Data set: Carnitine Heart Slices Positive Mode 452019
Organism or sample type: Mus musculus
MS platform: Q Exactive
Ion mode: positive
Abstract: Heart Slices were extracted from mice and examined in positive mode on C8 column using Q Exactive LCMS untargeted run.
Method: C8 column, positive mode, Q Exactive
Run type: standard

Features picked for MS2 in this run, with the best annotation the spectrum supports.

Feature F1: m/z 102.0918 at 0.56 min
- s, > 33 %: 58.066 [C3H8N+ (C2H4O lost)] / 102.092 [C5H12NO+ (precursor)]
- m, 8–33 %: 55.055 [C4H7+ (CH5NO lost)] / 56.966 / 57.071 [C4H9+ (CH3NO lost)] / 60.045 [C2H6NO+ (C3H6 lost)] / 74.097 [C4H12N+ (CO lost)] / 85.029 / 89.002 / 100.076
ID: Composition C5H12NO+; not identified further.

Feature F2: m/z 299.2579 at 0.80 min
- s, > 33 %: 55.055 [C4H7+] / 57.071 [C4H9+] / 67.055 [C5H7+] / 69.070 [C5H9+] / 71.086 [C5H11+] / 81.070 [C6H9+] / 83.086 [C6H11+] / 95.086 [C7H11+] / 97.102 [C7H13+] / 109.102 [C8H13+ (C10H22O3 lost)]
ID: Composition C18H35O3+; not identified further.

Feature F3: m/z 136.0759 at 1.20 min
- s, > 33 %: 91.055 [C7H7+ (CH3NO lost)]
- m, 8–33 %: 67.055 [C5H7+ (C3H3NO lost)] / 78.950 / 79.055 [C6H7+ (C2H3NO lost)] / 81.070 [C6H9+ (C2HNO lost)] / 93.070 [C7H9+ (HNCO lost)] / 109.065 [C7H9O+ (HCN lost)] / 110.060 [C6H8NO+ (C2H2 lost)] / 114.971 / 136.076 [C8H10NO+ (precursor)]
ID: Composition C8H10NO+; not identified further.

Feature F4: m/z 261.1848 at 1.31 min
- s, > 33 %: 57.071 [C4H9+] / 261.185 [C17H25O2+ (precursor)]
- m, 8–33 %: 84.960 / 205.122 [C13H17O2+ (C4H8 lost)] / 259.169
- w, ≤ 8 %: 81.070 [C6H9+ (C11H16O2 lost)] / 95.086 [C7H11+ (C10H14O2 lost)] / 149.133 [C11H17+ (C6H8O2 lost)] / 163.111 [C11H15O+ (C6H10O lost)] / 237.908
ID: Ion C17H25O2+, likely [M+H]+ of C17H24O2; structure open.

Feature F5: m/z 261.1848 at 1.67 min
- s, > 33 %: 57.071 [C4H9+] / 261.185 [C17H25O2+ (precursor)]
- m, 8–33 %: 84.960 / 205.123 [C13H17O2+ (C4H8 lost)] / 259.169
- w, ≤ 8 %: 69.070 [C5H9+ (C12H16O2 lost)] / 81.070 [C6H9+ (C11H16O2 lost)] / 93.070 [C7H9+ (C10H16O2 lost)] / 95.086 [C7H11+ (C10H14O2 lost)] / 149.132 [C11H17+ (C6H8O2 lost)]
ID: Ion C17H25O2+, likely [M+H]+ of C17H24O2; structure open.

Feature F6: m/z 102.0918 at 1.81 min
- s, > 33 %: 55.055 [C4H7+ (CH5NO lost)] / 56.966 / 58.066 [C3H8N+ (C2H4O lost)] / 60.045 [C2H6NO+ (C3H6 lost)] / 84.960 / 85.029 / 100.076 / 102.092 [C5H12NO+ (precursor)]
- m, 8–33 %: 57.071 [C4H9+ (CH3NO lost)] / 74.097 [C4H12N+ (CO lost)]
ID: Composition C5H12NO+; not identified further.

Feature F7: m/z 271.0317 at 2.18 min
- s, > 33 %: 92.050 [C6H6N+ from *c1ccc(N)cc1] / 108.045 [C6H6NO+ (C3H5N3OS2 lost)] / 156.011 [C6H6NO2S+ from *S(=O)(=O)c1ccc(N)cc1]
- m, 8–33 %: 65.039 [C5H5+] / 271.031 [C9H11N4O2S2+ (precursor)]
- w, ≤ 8 %: 68.050 / 109.048 / 110.060 [C6H8NO+ (C3H3N3OS2 lost)] / 116.028 [C3H6N3S+ (C6H5NO2S lost)] / 157.015
ID: Level 2: sulfamethizole | C9H10N4O2S2 | [M+H]+ | Cc1nnc(NS(=O)(=O)c2ccc(N)cc2)s1. Class: Benzenoids > Benzene and substituted derivatives.

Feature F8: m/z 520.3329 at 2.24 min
- s, > 33 %: 89.060 [C4H9O2+] / 133.086 [C6H13O3+]
- m, 8–33 %: 87.044 [C4H7O2+] / 177.112 [C8H17O4+] / 503.307 [C22H47O12+ (NH3 lost)]
- w, ≤ 8 %: 70.066 / 84.081 / 90.063 / 221.138 [C10H21O5+] / 504.309
ID: Composition C22H50NO12+; not identified further. Class: Organooxygen compounds.

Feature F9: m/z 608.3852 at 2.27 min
- s, > 33 %: 70.066 / 89.060 [C4H9O2+] / 133.086 [C6H13O3+]
- m, 8–33 %: 84.081 / 86.097 / 87.045 [C4H7O2+] / 110.072 / 120.081 / 129.102 / 177.112 [C8H17O4+]
ID: Composition C26H58NO14+; not identified further. Class: Organooxygen compounds.

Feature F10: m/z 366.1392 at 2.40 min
- s, > 33 %: 138.055 [C7H8NO2+]
- m, 8–33 %: 96.045 [C5H6NO+] / 126.055 [C6H8NO2+] / 168.065 [C8H10NO3+ (C6H14O7 lost)] / 204.087 [C8H14NO5+ (C6H10O5 lost)] / 366.139 [C14H24NO10+ (precursor)]
- w, ≤ 8 %: 98.060 [C5H8NO+] / 139.058 / 144.066 [C6H10NO3+] / 186.076 [C8H12NO4+ (C6H12O6 lost)]
ID: Gal.beta.1-4GlcNAc, CC(=O)NC1C(O)OC(CO)C(OC2OC(CO)C(O)C(O)C2O)C1O or a close isomer (C14H25NO11, [M+H-H2O]+). Class: Organooxygen compounds.
Structure candidates for C14H25NO11 [M+H-H2O]+, most likely first: Gal.beta.1-4GlcNAc, CC(=O)NC1C(O)OC(CO)C(OC2OC(CO)C(O)C(O)C2O)C1O (0.32); Glycan Lacto-N-biose, CC(=O)NC1C(O)OC(CO)C(O)C1OC1OC(CO)C(O)C(O)C1O (0.06); other (0.62)

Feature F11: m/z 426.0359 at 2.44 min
- s, > 33 %: 108.045 [C6H6NO+] / 156.011 [C6H6NO2S+]
- m, 8–33 %: 92.050 [C6H6N+] / 116.028 [C3H6N3S+] / 156.080 [C11H10N+] / 311.015 [C10H9N5O3S2+•] / 329.025 [C10H11N5O4S2+•] / 426.035 [C15H16N5O4S3+ (precursor)]
- w, ≤ 8 %: 68.050 [C4H6N+] / 157.015
ID: Ion C15H16N5O4S3+, likely [M+H]+ of C15H15N5O4S3; structure open.
Structure candidates for C15H15N5O4S3 [M+H]+, most likely first: Cc1nnc(NS(=O)(=O)c2ccc(NS(=O)(=O)c3ccc(N)cc3)cc2)s1 (in silico) (0.22); other (0.78)

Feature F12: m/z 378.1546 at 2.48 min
- s, > 33 %: 216.102 [C13H14NO2+ (C6H10O5 lost)]
- m, 8–33 %: 188.107 [C12H14NO+ (C7H10O6 lost)] / 217.107
- w, ≤ 8 %: 160.112 [C11H14N+] / 189.112 / 218.117 [C13H16NO2+ (C6H8O5 lost)]
ID: Composition C19H24NO7+; not identified further.

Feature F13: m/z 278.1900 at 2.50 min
- s, > 33 %: 91.055 [C7H7+ benzyl/tropylium] / 105.070 [C8H9+ (C12H15N lost)] / 117.070 [C9H9+ (C11H15N lost)] / 278.190 [C20H24N+ (precursor)]
- m, 8–33 %: 84.081 [C5H10N+ (C15H14 lost)] / 155.085 [C12H11+ (C8H13N lost)] / 191.085 [C15H11+ (C5H13N lost)] / 205.101 [C16H13+ from *C=C1c2ccccc2CCc2ccccc21] / 218.109 [C17H14+•] / 233.132 [C18H17+ (C2H7N lost)]
ID: [M+H]+, C20H23N, CN(C)CCC=C1c2ccccc2CCc2ccccc21, Amitriptyline [level 2] A positional isomer or stereoisomer could give the same spectrum.

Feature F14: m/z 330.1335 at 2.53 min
- s, > 33 %: 284.091 [C16H14NO4+ (C2H6O lost)]
- m, 8–33 %: 285.095 / 302.102 [C16H16NO5+ (C2H4 lost)]
- w, ≤ 8 %: 228.102 / 303.105
ID: Ion C18H20NO5+, likely [M+H]+ of C18H19NO5; structure open.

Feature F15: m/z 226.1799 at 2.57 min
- s, > 33 %: 55.055 [C4H7+ (C9H17NO2 lost)] / 57.071 [C4H9+ (C9H15NO2 lost)] / 67.055 [C5H7+ (C8H17NO2 lost)] / 69.070 [C5H9+ (C8H15NO2 lost)] / 81.070 [C6H9+ (C7H15NO2 lost)] / 83.086 [C6H11+ (C7H13NO2 lost)] / 93.070 [C7H9+ (C6H15NO2 lost)] / 95.086 [C7H11+ (C6H13NO2 lost)] / 209.153 [C13H21O2+ (NH3 lost)] / 226.180 [C13H24NO2+ (precursor)]
ID: Composition C13H24NO2+; not identified further.

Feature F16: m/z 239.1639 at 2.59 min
- s, > 33 %: 57.071 [C4H9+ (C10H14O3 lost)] / 67.055 [C5H7+ (C9H16O3 lost)] / 69.071 [C5H9+ (C9H14O3 lost)] / 81.070 [C6H9+ (C8H14O3 lost)] / 93.070 [C7H9+ (C7H14O3 lost)] / 95.086 [C7H11+ (C7H12O3 lost)] / 105.034 / 109.101 [C8H13+ (C6H10O3 lost)] / 121.102 [C9H13+ (C5H10O3 lost)] / 163.075
ID: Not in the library, but it fragments like FA 18:3;O offset by -56.0626 = -C4H8. Ion C14H23O3+, neutral C14H22O3. The formula is firmer than the structure.

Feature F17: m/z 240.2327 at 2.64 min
- s, > 33 %: 240.232 [C15H30NO+ (precursor)]
- m, 8–33 %: 57.071 [C4H9+ (C11H21NO lost)] / 67.055 [C5H7+ (C10H23NO lost)] / 71.086 [C5H11+ (C10H19NO lost)] / 81.070 [C6H9+ (C9H21NO lost)] / 95.086 [C7H11+ (C8H19NO lost)] / 109.101 [C8H13+ (C7H17NO lost)]
- w, ≤ 8 %: 69.070 [C5H9+ (C10H21NO lost)] / 93.070 [C7H9+ (C8H21NO lost)] / 223.169
ID: Composition C15H30NO+; not identified further.

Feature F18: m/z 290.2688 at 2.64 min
- s, > 33 %: 242.248 [C15H32NO+ (CH4O2 lost)] / 290.269 [C16H36NO3+ (precursor)]
- m, 8–33 %: 56.050 [C3H6N+] / 57.071 [C4H9+] / 74.061 [C3H8NO+] / 88.076 [C4H10NO+] / 108.045 / 158.007
- w, ≤ 8 %: 58.066 [C3H8N+] / 92.050
ID: Composition C16H36NO3+; not identified further.
Structure candidates for C16H36NO3 [M]+, most likely first: dodecyl-hydroxy-bis(2-hydroxyethyl)azanium, CCCCCCCCCCCC[N+](O)(CCO)CCO (0.30); other (0.70)

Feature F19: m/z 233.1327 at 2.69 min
- s, > 33 %: 91.055 [C7H7+ (C11H10 lost)] / 233.132 [C18H17+ (precursor)]
- m, 8–33 %: 105.070 [C8H9+ (C10H8 lost)] / 117.070 [C9H9+ (C9H8 lost)] / 155.085 [C12H11+ (C6H6 lost)] / 191.085 [C15H11+ (C3H6 lost)] / 203.085 [C16H11+ (C2H6 lost)] / 204.093 [C16H12+•] / 205.101 [C16H13+ (C2H4 lost)] / 218.109 [C17H14+•]
ID: Composition C18H17+; not identified further.
Structure candidates, most likely first: C=CC=C1c2ccccc2CCc2ccccc21 as [M+H]+ (0.11); OCCC=C1c2ccccc2CCc2ccccc21 as [M+H-H2O]+ (0.03); other (0.86)

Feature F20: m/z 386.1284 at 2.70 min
- s, > 33 %: 229.108 [C12H13N4O+ (C6H7NO2S lost)] / 386.128 [C18H20N5O3S+ (precursor)]
- m, 8–33 %: 106.065 [C7H8N+] / 108.045 [C6H6NO+] / 230.115 / 231.124 [C12H15N4O+ (C6H5NO2S lost)]
- w, ≤ 8 %: 156.011 [C6H6NO2S+] / 157.048 / 198.103 / 215.092
ID: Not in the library, but it fragments like Sulfapyrazole (Cc1cc(NS(=O)(=O)c2ccc(N)cc2)n(-c2ccccc2)n1) offset by +57.0215 = +C2H3NO. Likely C18H19N5O3S, observed as [M+H]+. The link is tentative.

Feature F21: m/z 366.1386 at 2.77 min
- s, > 33 %: 138.055 [C7H8NO2+]
- m, 8–33 %: 96.045 [C5H6NO+] / 126.055 [C6H8NO2+] / 144.066 [C6H10NO3+] / 168.065 [C8H10NO3+ (C6H14O7 lost)] / 186.076 [C8H12NO4+ (C6H12O6 lost)] / 204.087 [C8H14NO5+ (C6H10O5 lost)] / 366.138 [C14H24NO10+ (precursor)]
- w, ≤ 8 %: 98.060 [C5H8NO+] / 139.059
ID: Gal.beta.1-4GlcNAc, CC(=O)NC1C(O)OC(CO)C(OC2OC(CO)C(O)C(O)C2O)C1O or a close isomer (C14H25NO11, [M+H-H2O]+). Class: Organooxygen compounds.
Structure candidates for C14H25NO11 [M+H-H2O]+, most likely first: Gal.beta.1-4GlcNAc, CC(=O)NC1C(O)OC(CO)C(OC2OC(CO)C(O)C(O)C2O)C1O (0.32); Glycan Lacto-N-biose, CC(=O)NC1C(O)OC(CO)C(O)C1OC1OC(CO)C(O)C(O)C1O (0.06); other (0.62)

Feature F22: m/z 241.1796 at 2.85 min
- s, > 33 %: 57.071 [C4H9+ (C10H16O3 lost)] / 67.055 [C5H7+ (C9H18O3 lost)] / 69.071 [C5H9+ (C9H16O3 lost)] / 81.070 [C6H9+ (C8H16O3 lost)] / 95.086 [C7H11+ (C7H14O3 lost)] / 109.101 [C8H13+ (C6H12O3 lost)] / 184.112 / 200.201 / 212.107 / 241.178 [C14H25O3+ (precursor)]
ID: Composition C14H25O3+; not identified further.
Structure candidates for C14H26O4 [M+H-H2O]+, most likely first: Tetradecanedioic acid, O=C(O)CCCCCCCCCCCCC(=O)O (0.17); other (0.83)

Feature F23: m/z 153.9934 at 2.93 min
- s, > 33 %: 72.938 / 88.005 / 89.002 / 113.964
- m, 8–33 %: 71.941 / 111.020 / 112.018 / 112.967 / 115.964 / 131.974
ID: No annotation.

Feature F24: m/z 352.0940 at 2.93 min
- s, > 33 %: 268.096 [C16H14NO3+ from *C(=O)c1cc2cc3c4c(c2oc1=O)CCCN4CCC3]
- m, 8–33 %: 212.107 [C14H14NO+ (C4H5KO3 lost)] / 286.107 [C16H16NO4+ from *OC(=O)c1cc2cc3c4c(c2oc1=O)CCCN4CCC3] / 333.112 / 352.093 [C18H19KNO4+ (precursor)]
- w, ≤ 8 %: 184.112 [C13H14N+ (C5H5KO4 lost)] / 269.100 / 298.075 / 316.084 / 342.116
ID: C18H19NO4, seen as [M+K]+; assigned to Coumarin 314, CCOC(=O)c1cc2cc3c4c(c2oc1=O)CCCN4CCC3.
Structure candidates for C18H19NO4 [M+K]+, most likely first: Coumarin 314, CCOC(=O)c1cc2cc3c4c(c2oc1=O)CCCN4CCC3 (0.95); other (0.05)

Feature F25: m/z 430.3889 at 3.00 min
- s, > 33 %: 311.294 [C20H39O2+ (C5H13NO2 lost)] / 430.388 [C25H52NO4+ (precursor)]
- m, 8–33 %: 57.071 [C4H9+] / 71.086 [C5H11+] / 312.297
- w, ≤ 8 %: 69.070 [C5H9+] / 81.070 [C6H9+] / 85.102 [C6H13+] / 95.086 [C7H11+]
ID: Composition C25H52NO4+; not identified further. Class: Fatty Acyls.
Structure candidates for C25H52NO4 [M]+, most likely first: bis(2-hydroxyethyl)-methyl-(2-octadecanoyloxyethyl)azanium, CCCCCCCCCCCCCCCCCC(=O)OCC[N+](C)(CCO)CCO (0.36); other (0.64)

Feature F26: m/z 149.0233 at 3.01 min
- s, > 33 %: 149.023 [C8H5O3+ (precursor)]
- m, 8–33 %: 65.039 [C5H5+ (C3O3 lost)] / 67.936 / 121.029 [C7H5O2+ (CO lost)]
- w, ≤ 8 %: 64.928 / 93.034 [C6H5O+ (C2O2 lost)] / 105.034 [C7H5O+ (CO2 lost)] / 121.040 / 123.965 / 140.951
ID: Composition C8H5O3+; not identified further.

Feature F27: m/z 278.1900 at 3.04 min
- s, > 33 %: 91.055 [C7H7+ (C13H17N lost)] / 278.190 [C20H24N+ (precursor)]
- m, 8–33 %: 84.081 [C5H10N+ (C15H14 lost)] / 105.070 [C8H9+ (C12H15N lost)] / 117.070 [C9H9+ (C11H15N lost)] / 124.087 / 149.023 / 191.086 [C15H11+ (C5H13N lost)] / 204.044 / 233.132 [C18H17+ (C2H7N lost)]
ID: Composition C20H24N+; not identified further. Class: Dibenzocycloheptenes.

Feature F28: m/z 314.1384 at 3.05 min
- s, > 33 %: 268.096 [C16H14NO3+ (C2H6O lost)]
- m, 8–33 %: 212.107 [C14H14NO+ (C4H6O3 lost)] / 269.100
- w, ≤ 8 %: 184.112 [C13H14N+ (C5H6O4 lost)] / 286.107 [C16H16NO4+ (C2H4 lost)]
ID: Composition C18H20NO4+; not identified further. Class: Coumarins and derivatives.

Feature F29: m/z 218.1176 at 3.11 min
- s, > 33 %: 218.117 [C13H16NO2+ (precursor)]
- m, 8–33 %: 162.091 [C10H12NO+ (C3H4O lost)]
- w, ≤ 8 %: 57.071 [C4H9+ (C9H7NO2 lost)] / 135.927 / 163.095 / 188.107 [C12H14NO+ (CH2O lost)] / 189.115 [C12H15NO+•] / 190.086 [C11H12NO2+ (C2H4 lost)] / 190.123 [C12H16NO+ (CO lost)] / 216.102
ID: Ion C13H16NO2+, likely [M+H]+ of C13H15NO2; structure open.
Structure candidates for C13H15NO2 [M+H]+, most likely first: O=Cc1cc2c3c(c1O)CCCN3CCC2 (0.41); O=CC1CCN2CCCc3c(O)ccc1c32 (0.04); other (0.55)

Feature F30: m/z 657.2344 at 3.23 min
- s, > 33 %: 60.045 [C2H6NO+] / 89.060 [C4H9O2+] / 121.029 [C7H5O2+] / 126.055 [C6H8NO2+] / 138.055 [C7H8NO2+] / 144.066 [C6H10NO3+] / 186.076 [C8H12NO4+] / 204.087 [C8H14NO5+] / 274.092 [C11H16NO7+] / 292.102
ID: Composition C25H41N2O18+; not identified further. Class: Organooxygen compounds.

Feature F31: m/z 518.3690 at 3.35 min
- s, > 33 %: 159.065 [C7H11O4+] / 381.299
- m, 8–33 %: 69.071 [C5H9+] / 81.070 [C6H9+] / 160.068
- w, ≤ 8 %: 57.034 [C3H5O+] / 83.086 [C6H11+] / 95.086 [C7H11+] / 97.101 [C7H13+] / 382.302
ID: Ion C27H52NO8+, likely [M+NH4]+ of C27H48O8; structure open.
Structure candidates for C27H48O8 [M+NH4]+, most likely first: 2,3-diacetyloxypropyl 12-acetyloxyoctadecanoate, CCCCCCC(CCCCCCCCCCC(=O)OCC(COC(C)=O)OC(C)=O)OC(C)=O (0.45); 1,3-diacetyloxypropan-2-yl 12-acetyloxyoctadecanoate, CCCCCCC(CCCCCCCCCCC(=O)OC(COC(C)=O)COC(C)=O)OC(C)=O (0.07); CCCCCCCC(CCCCCCCCCC(=O)OCC(COC(C)=O)OC(C)=O)OC(C)=O (0.06); 2,3-diacetyloxypropyl 9-acetyloxyoctadecanoate, CCCCCCCCCC(CCCCCCCC(=O)OCC(COC(C)=O)OC(C)=O)OC(C)=O (0.04); 1,3-diacetyloxypropan-2-yl 10-acetyloxyoctadecanoate, CCCCCCCCC(CCCCCCCCC(=O)OC(COC(C)=O)COC(C)=O)OC(C)=O (0.03); other (0.35)

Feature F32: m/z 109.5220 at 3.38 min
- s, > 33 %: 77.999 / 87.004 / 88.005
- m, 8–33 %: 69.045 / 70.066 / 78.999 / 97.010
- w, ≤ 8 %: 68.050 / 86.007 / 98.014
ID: Not annotated.

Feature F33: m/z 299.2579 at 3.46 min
- s, > 33 %: 57.071 [C4H9+] / 67.055 [C5H7+] / 69.071 [C5H9+] / 81.070 [C6H9+] / 83.086 [C6H11+] / 89.060 / 95.086 [C7H11+] / 109.101 [C8H13+ (C10H22O3 lost)] / 256.263 / 283.174
ID: Composition C18H35O3+; not identified further.

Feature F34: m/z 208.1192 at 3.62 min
- s, > 33 %: 73.065 [C4H9O+ (C5H5N5 lost)] / 115.964
- m, 8–33 %: 59.050 [C3H7O+ (C6H7N5 lost)] / 83.061 [C4H7N2+ (C5H7N3O lost)] / 117.960 / 124.087 [C6H10N3+ (C3H4N2O lost)] / 148.087 [C8H10N3+ (CH4N2O lost)] / 165.113 [C8H13N4+ (HNCO lost)]
- w, ≤ 8 %: 156.991 / 166.097 [C8H12N3O+ (CH2N2 lost)]
ID: Composition C9H14N5O+; not identified further. Another ion of the same compound would help confirm this.

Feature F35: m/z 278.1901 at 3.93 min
- s, > 33 %: 91.055 [C7H7+ (C13H17N lost)] / 105.070 [C8H9+ (C12H15N lost)] / 278.190 [C20H24N+ (precursor)]
- m, 8–33 %: 108.045 / 117.070 [C9H9+ (C11H15N lost)] / 124.087 / 191.086 [C15H11+ (C5H13N lost)] / 204.044 / 218.109 [C17H14+•] / 233.132 [C18H17+ (C2H7N lost)]
ID: Composition C20H24N+; not identified further. Class: Dibenzocycloheptenes.

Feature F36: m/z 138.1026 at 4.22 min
- s, > 33 %: 56.050 [C3H6N+ (C4H6N2 lost)] / 98.072 [C4H8N3+ (C3H4 lost)] / 122.071 [C6H8N3+ (CH4 lost)] / 138.102 [C7H12N3+ (precursor)]
- m, 8–33 %: 58.029 / 95.061 [C5H7N2+ (C2H5N lost)] / 97.076 [C5H9N2+ (C2H3N lost)] / 99.056 / 116.972 / 136.087
ID: Composition C7H12N3+; not identified further.

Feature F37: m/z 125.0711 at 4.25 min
- s, > 33 %: 59.061 [C2H7N2+ (C4H2O lost)] / 68.050 [C4H6N+ (C2H3NO lost)] / 83.061 [C4H7N2+ (C2H2O lost)] / 85.077 / 107.061 [C6H7N2+ (H2O lost)]
- m, 8–33 %: 56.050 [C3H6N+ (C3H3NO lost)] / 81.045 [C4H5N2+ (C2H4O lost)] / 82.066 [C5H8N+ (HNCO lost)] / 109.076 / 125.071 [C6H9N2O+ (precursor)]
ID: Composition C6H9N2O+; not identified further.

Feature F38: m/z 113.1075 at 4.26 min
- s, > 33 %: 70.066 [C4H8N+ (C2H5N lost)] / 83.061 [C4H7N2+ (C2H6 lost)] / 111.092
- m, 8–33 %: 54.035 [C3H4N+ (C3H9N lost)] / 71.061 [C3H7N2+ (C3H6 lost)] / 85.077 [C4H9N2+ (C2H4 lost)] / 95.061 / 96.081 [C6H10N+ (NH3 lost)]
- w, ≤ 8 %: 68.050 [C4H6N+ (C2H7N lost)] / 89.002
ID: Ion C6H13N2+, likely [M+H]+ of C6H12N2; structure open.
